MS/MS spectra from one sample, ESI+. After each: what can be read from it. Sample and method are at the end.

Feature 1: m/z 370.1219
227.0633(2) C13H11N2S+, 239.0633(1) C14H11N2S+, 253.0791(1) C15H13N2S+, 308.1214(4) C18H18N3S+, 322.1550(1) C19H20N3O2+, 326.0956(2) C17H16N3O2S+, 370.1219(100) precursor
ID: Likely formula C19H19N3O3S ([M+H]+, ion C19H20N3O3S+). Likely class: Benzothiazepines. CE 10.
Possible structures for C19H19N3O3S [M+H]+ (probability): O=C(O)C[N+]1([O-])CCN(C2=Nc3ccccc3Sc3ccccc32)CC1 (in silico) (0.12); not listed (0.88)

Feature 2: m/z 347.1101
113.0597(1), 131.0702(8) C6H11O3+, 159.1015(13) C8H15O3+, 181.0835(5) C8H14NaO3+, 189.0158(19) C8H6NaO4+, 199.0941(61) C8H16NaO4+, 200.0974(3), 259.0577(7) C12H12NaO5+, 283.1693(2), 347.1101(100) precursor
ID: Likely formula C16H20O7 ([M+Na]+, ion C16H20NaO7+). CE 25.

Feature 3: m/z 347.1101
71.0491(3), 85.0648(2), 113.0597(8) C6H9O2+, 131.0702(32) C6H11O3+, 159.1014(33) C8H15O3+, 181.0836(9) C8H14NaO3+, 189.0158(38) C8H6NaO4+, 190.0190(2), 199.0940(100) C8H16NaO4+, 200.0974(6), 259.0575(16) C12H12NaO5+, 283.1694(4), 347.1100(82) precursor
ID: Likely formula C16H20O7 ([M+Na]+, ion C16H20NaO7+). Likely class: Benzene and substituted derivatives. CE 30.

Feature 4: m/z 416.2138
70.0650(92) C4H8N+, 74.0598(15) C3H8NO+, 84.0440(12) C4H6NO+, 84.0804(10) C5H10N+, 86.0961(9) C5H12N+, 119.0812(9) C4H11N2O2+, 120.0652(7) C4H10NO3+, 129.1021(17) C6H13N2O+, 130.0498(29) C5H8NO3+, 141.1020(67) C7H13N2O+, 147.0763(85) C5H11N2O3+, 169.0970(100) C8H13N2O2+, 170.0445(17) C7H8NO4+, 173.0919(21) C7H13N2O3+, 181.0969(8) C9H13N2O2+, 208.1080(21) C10H14N3O2+, 213.0868(10) C9H13N2O4+, 230.1132(21) C9H16N3O4+, 231.0971(19) C9H15N2O5+, 248.1238(60) C9H18N3O5+, 270.1448(25) C12H20N3O4+, 301.1501(21) C12H21N4O5+
ID: Likely formula C17H29N5O7 ([M+H]+, ion C17H30N5O7+). Likely class: Polypeptides. CE 30.
Possible structures for C17H29N5O7 [M+H]+ (probability): CC(NC(=O)C1CCCN1)C(=O)NC(C(=O)NC(CCC(N)=O)C(=O)O)C(C)O (in silico) (0.19); not listed (0.81)

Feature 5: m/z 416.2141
70.0649(12) C4H8N+, 129.1017(5) C6H13N2O+, 141.1019(12) C7H13N2O+, 147.0762(27) C5H11N2O3+, 169.0970(32) C8H13N2O2+, 173.0916(10) C7H13N2O3+, 191.1023(10) C7H15N2O4+, 208.1081(5) C10H14N3O2+, 209.0923(4), 213.0869(2), 226.1186(4) C10H16N3O3+, 230.1133(22) C9H16N3O4+, 231.0975(7) C9H15N2O5+, 248.1239(100) C9H18N3O5+, 252.1339(3), 270.1448(43) C12H20N3O4+, 301.1507(9) C12H21N4O5+, 319.1611(8) C12H23N4O6+, 398.2035(40) C17H28N5O6+, 399.2052(2), 416.2133(49) precursor
ID: Likely formula C17H29N5O7 ([M+H]+, ion C17H30N5O7+). CE 20.
Possible structures for C17H29N5O7 [M+H]+ (probability): CC(NC(=O)C1CCCN1)C(=O)NC(C(=O)NC(CCC(N)=O)C(=O)O)C(C)O (in silico) (0.19); not listed (0.81)

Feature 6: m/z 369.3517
135.1164(3) C10H15+, 147.1165(3) C11H15+, 149.1322(2) C11H17+, 161.1320(4) C12H17+, 189.1637(2) C14H21+, 233.2260(2) C17H29+, 243.2103(3) C18H27+, 369.3514(100) precursor
ID: The ion is C27H45+. CE 10.
Possible structures for C27H44 [M+H]+ (probability): CC(C)CCCC(C)C1CCC2C3=C(CCC21C)C1(C)CCCCC1=CC3 (0.26); not listed (0.74)

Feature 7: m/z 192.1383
59.0491(1) C3H7O+, 119.0491(4) C8H7O+, 133.1012(1) C10H13+, 192.1383(100) precursor
ID: The ion is C12H18NO+. CE 10.

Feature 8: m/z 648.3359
184.0712(4), 232.9948(2), 299.1370(3), 315.0957(1), 454.2929(1), 471.2250(1), 472.3023(31) C26H43NNaO5+, 472.3979(2), 473.2573(3), 473.3058(2), 491.2669(1), 529.2467(1), 547.2568(2), 589.2698(1), 606.2933(1), 607.2779(4), 648.3351(100) precursor
ID: Likely formula C32H51NO11 ([M+Na]+, ion C32H51NNaO11+). CE 20.
Possible structures for C32H51NO11 [M+Na]+ (probability): Glycochenodeoxycholic acid 3-glucuronide, CC(CCC(=O)NCC(=O)O)C1CCC2C3C(O)CC4CC(OC5OC(C(=O)O)C(O)C(O)C5O)CCC4(C)C3CCC12C (0.25); CC(CCC(=O)NCC(=O)O)C1CCC2C3CCC4CC(OC5OC(C(=O)O)C(O)C(O)C5O)CCC4(C)C3CC(O)C12C (in silico) (0.06); not listed (0.69)

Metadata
Organism listed for the study: Homo sapiens
Study: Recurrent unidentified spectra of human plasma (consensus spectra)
